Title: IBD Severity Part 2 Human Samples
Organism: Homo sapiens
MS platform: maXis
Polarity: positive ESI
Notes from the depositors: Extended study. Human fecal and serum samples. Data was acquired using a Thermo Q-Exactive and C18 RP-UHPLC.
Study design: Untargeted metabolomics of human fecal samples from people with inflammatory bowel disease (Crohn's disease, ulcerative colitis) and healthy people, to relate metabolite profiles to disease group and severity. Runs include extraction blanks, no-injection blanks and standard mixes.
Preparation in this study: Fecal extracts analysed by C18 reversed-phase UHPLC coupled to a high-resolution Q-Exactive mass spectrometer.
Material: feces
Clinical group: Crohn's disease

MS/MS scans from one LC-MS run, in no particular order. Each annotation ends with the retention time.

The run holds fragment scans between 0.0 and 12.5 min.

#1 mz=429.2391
- M (4 to 15%): 71.0667; 84.0816 [C5H10N+]; 86.0955 [C5H12N+]; 167.0828 [C13H11+]; 169.0958 [C8H13N2O2+]; 169.1382; 185.0919 [C8H13N2O3+]; 186.0370; 187.1047 [C8H15N2O3+]; 213.0934; 225.1216 [C11H17N2O3+]; 232.9313; 253.1160 [C12H17N2O4+ loss of C7H16N2O3]; 284.9034
- S (15 to 50%): 72.0783; 216.1444
- Vs (over 50%): 70.0646 [C4H8N+]; 215.1378 [C10H19N2O3+]
#2 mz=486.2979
- M (4 to 15%): 71.0676; 72.0804 [C4H10N+]; 84.0785 [C5H10N+]; 86.0949 [C5H12N+]; 129.1026 [C6H13N2O+]; 130.0854 [C6H12NO2+]; 139.0863 [C7H11N2O+]; 158.0990; 167.0839 [C13H11+]; 186.1655; 188.1082; 215.1371 [C10H19N2O3+]; 229.1568 [C16H21O+]; 274.1397 [C11H20N3O5+]; 397.2571; 470.2243
- S (15 to 50%): 70.0648 [C4H8N+]; 157.0956 [C7H13N2O2+]; 185.0911 [C8H13N2O3+]; 185.1657 [C10H21N2O+]; 213.1569
- Vs (over 50%): 187.1069 [C8H15N2O3+]
#3 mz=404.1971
- W (up to 4%): 227.1017; 355.7619
- M (4 to 15%): 70.0654 [C4H8N+]; 86.0952 [C5H12N+]; 99.0512; 115.0846; 129.1038; 130.0622; 133.0826; 142.0666; 160.0937; 161.0973; 187.0847 [C11H11N2O+]; 203.0781; 214.9221; 246.0927; 262.1198
- S (15 to 50%): 132.0811 [C9H10N+]; 144.0796 [C10H10N+]; 170.0603 [C11H8NO+]; 245.0903 [C13H13N2O3+ loss of C6H13N3O2]
- Vs (over 50%): 159.0908 [C10H11N2+]
#4 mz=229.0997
- M (4 to 15%): 115.0524 [C9H7+ loss of C4H6N2O2]; 120.0777; 168.0741; 182.0839
- Vs (over 50%): 183.0912 [C12H11N2+ loss of CH2O2]
#5 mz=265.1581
- M (4 to 15%): 72.0828; 91.0538 [C7H7+ loss of C7H14N2O3]; 105.0442 [C6H5N2+ loss of C8H16O3]; 119.0757; 123.0408; 160.9902; 163.0102; 171.0301; 178.9982; 184.9911; 197.0139; 210.0240; 239.0222; 257.0346
- S (15 to 50%): 103.0549 [C8H7+ loss of C6H14N2O3]; 203.0018; 221.0111
- Vs (over 50%): 120.0803 [C8H10N+ loss of C6H11NO3]

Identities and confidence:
1 (429.2391): C19H33N4O7+; most likely C19H32N4O7 as [M+H]+. No structure assigned. Class: Polypeptides. It comes off at 108 s.
Possible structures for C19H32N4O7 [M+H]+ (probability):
- CC(C)C(N)C(=O)NC(CC(=O)O)C(=O)N1CCCC1C(=O)NC(C(=O)O)C(C)C (in silico), p=22%
- not listed, p=78%
2 (486.2979): C22H40N5O7+; most likely C22H39N5O7 as [M+H]+. No structure assigned. Class: Polypeptides. It comes off at 141 s.
Possible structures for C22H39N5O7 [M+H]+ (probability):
- CC(C)CC(NC(=O)C(N)C(C)C)C(=O)NC(CO)C(=O)N1CCCC1C(=O)NC(C)C(=O)O, p=11%
- CCC(C)C(NC(=O)C(N)C(C)C)C(=O)NC(CO)C(=O)N1CCCC1C(=O)NC(C)C(=O)O (in silico), p=3%
- not listed, p=86%
3 (404.1971): C19H26N5O5+; most likely C19H25N5O5 as [M+H]+. No structure assigned. Class: Polypeptides. It comes off at 137 s.
Possible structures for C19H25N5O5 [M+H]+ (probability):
- CC(N)C(=O)NC(C)C(=O)NC(Cc1c[nH]c2ccccc12)C(=O)NCC(=O)O (in silico), p=22%
- not listed, p=78%
4 (229.0997): C13H13N2O2+; most likely C13H12N2O2 as [M+H]+. No structure assigned. It comes off at 153 s.
Possible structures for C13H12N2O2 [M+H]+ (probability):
- 1,4,5,10-tetrahydrophenazine-1-carboxylic acid, O=C(O)C1C=CCC2=C1Nc1ccccc1N2, p=11%
- not listed, p=89%
5 (265.1581): C14H21N2O3+; most likely C14H20N2O3 as [M+H]+. No structure assigned. Class: Carboxylic acids and derivatives. It comes off at 98 s.
Possible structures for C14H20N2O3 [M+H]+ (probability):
- Phenylalanylvaline, CC(C)C(NC(=O)C(N)Cc1ccccc1)C(=O)O, p=17%
- not listed, p=83%
